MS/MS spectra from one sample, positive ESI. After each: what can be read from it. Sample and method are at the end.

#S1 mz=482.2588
	87.0445 (57) [C4H7O2+]
	97.0287 (65) [C5H5O2+]
	115.0390 (241) [C5H7O3+]
	133.0494 (251) [C5H9O4+]
	135.1166 (90) [C10H15+]
	145.0493 (38)
	153.1271 (999) [C10H17O+]
Call: Likely formula C21H36O11 ([M+NH4]+, ion C21H40NO11+). Eluted at 4.5 min.
Chance of each structure for C21H36O11 [M+NH4]+: C=CC1(C)CCC(C(C)(C)OC2OC(COC3OCC(O)(CO)C3O)C(O)C(O)C2O)O1 13%; CC1(C)C2CCC(O)(COC3OC(COC4OCC(O)(CO)C4O)C(O)C(O)C3O)C1C2 4%; CC1(C)OC2(C)CCC1CC2OC1OC(COC2OCC(O)(CO)C2O)C(O)C(O)C1O 4%; Linalool oxide D 3-[apiosyl-(1->6)-glucoside], C=CC1(C)CCC(OC2OC(COC3OCC(O)(CO)C3O)C(O)C(O)C2O)C(C)(C)O1 4%; none of these 75%

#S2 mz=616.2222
	161.0593 (301) [C10H9O2+]
	177.0535 (33)
	179.0701 (284) [C10H11O3+]
	180.0780 (83)
	181.0857 (31)
	185.0447 (64) [C8H9O5+]
	191.0700 (79) [C11H11O3+]
	192.0777 (111) [C11H12O3+•]
	193.0856 (999) [C11H13O3+]
	209.0444 (203) [C10H9O5+]
	209.0799 (184) [C11H13O4+]
	210.0891 (70)
	223.0596 (38)
	227.0344 (37)
	227.0550 (475) [C10H11O6+]
	333.8423 (33)
	387.1072 (35)
	389.1230 (221) [C20H21O8+]
Call: Likely formula C27H34O15 ([M+NH4]+, ion C27H38NO15+). Eluted at 4.5 min.

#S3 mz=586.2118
	85.0288 (36)
	131.0490 (301) [C9H7O+]
	137.0596 (48) [C8H9O2+]
	147.0439 (49) [C9H7O2+]
	149.0595 (155) [C9H9O2+]
	150.0675 (37)
	153.0179 (268) [C7H5O4+]
	161.0595 (45) [C10H9O2+]
	162.0670 (101) [C10H10O2+•]
	163.0750 (800) [C10H11O2+]
	179.0699 (71) [C10H11O3+]
	183.0648 (43) [C9H11O4+]
	185.0441 (89) [C8H9O5+]
	209.0442 (347) [C10H9O5+]
	211.0592 (53) [C10H11O5+]
	227.0546 (999) [C10H11O6+]
	315.0703 (203) [C13H15O9+]
	329.1015 (34)
	331.1169 (35)
	357.0969 (66)
	359.1111 (104) [C19H19O7+]
	377.1240 (42) [C19H21O8+]
Call: Likely formula C26H32O14 ([M+NH4]+, ion C26H36NO14+). Eluted at 4.6 min.

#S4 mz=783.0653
	69.0340 (97) [C4H5O+]
	81.0340 (173) [C5H5O+]
	109.0285 (152) [C6H5O2+]
	127.0389 (126) [C6H7O3+]
	153.0180 (38)
	167.0345 (78) [C8H7O4+]
	186.9293 (31)
	235.0229 (77) [C11H7O6+]
	259.0232 (39)
	273.0013 (54)
	274.6933 (36)
	275.0188 (63) [C13H7O7+]
	276.0282 (39)
	277.0338 (999) [C13H9O7+]
	300.9956 (47)
	303.0131 (935)
	319.0076 (90)
	320.0165 (33)
	337.0184 (369) [C14H9O10+]
	463.0492 (62) [C20H15O13+]
	491.7735 (35)
	676.0834 (44)
	777.4745 (44)
Call: Likely formula C34H22O22 ([M+H]+, ion C34H23O22+). Likely class: Tannins. Eluted at 4.6 min.

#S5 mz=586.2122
	131.0490 (291) [C9H7O+]
	137.0595 (37)
	147.0437 (41) [C9H7O2+]
	149.0595 (135) [C9H9O2+]
	151.0745 (33)
	153.0181 (47) [C7H5O4+]
	161.0592 (67) [C10H9O2+]
	162.0665 (93)
	163.0751 (833) [C10H11O2+]
	179.0695 (79) [C10H11O3+]
	183.0647 (41) [C9H11O4+]
	185.0445 (80) [C8H9O5+]
	209.0441 (308) [C10H9O5+]
	211.0596 (65) [C10H11O5+]
	227.0546 (999) [C10H11O6+]
	315.0705 (78) [C13H15O9+]
	331.1169 (45) [C18H19O6+]
	357.0960 (76)
	359.1115 (107) [C19H19O7+]
	371.1115 (35)
	377.1216 (55) [C19H21O8+]
	545.1989 (43)
Call: Likely formula C26H32O14 ([M+NH4]+, ion C26H36NO14+). Eluted at 4.6 min.

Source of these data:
Organism or sample type: Acer saccharum
Mass spectrometer: Orbitrap Fusion
Sample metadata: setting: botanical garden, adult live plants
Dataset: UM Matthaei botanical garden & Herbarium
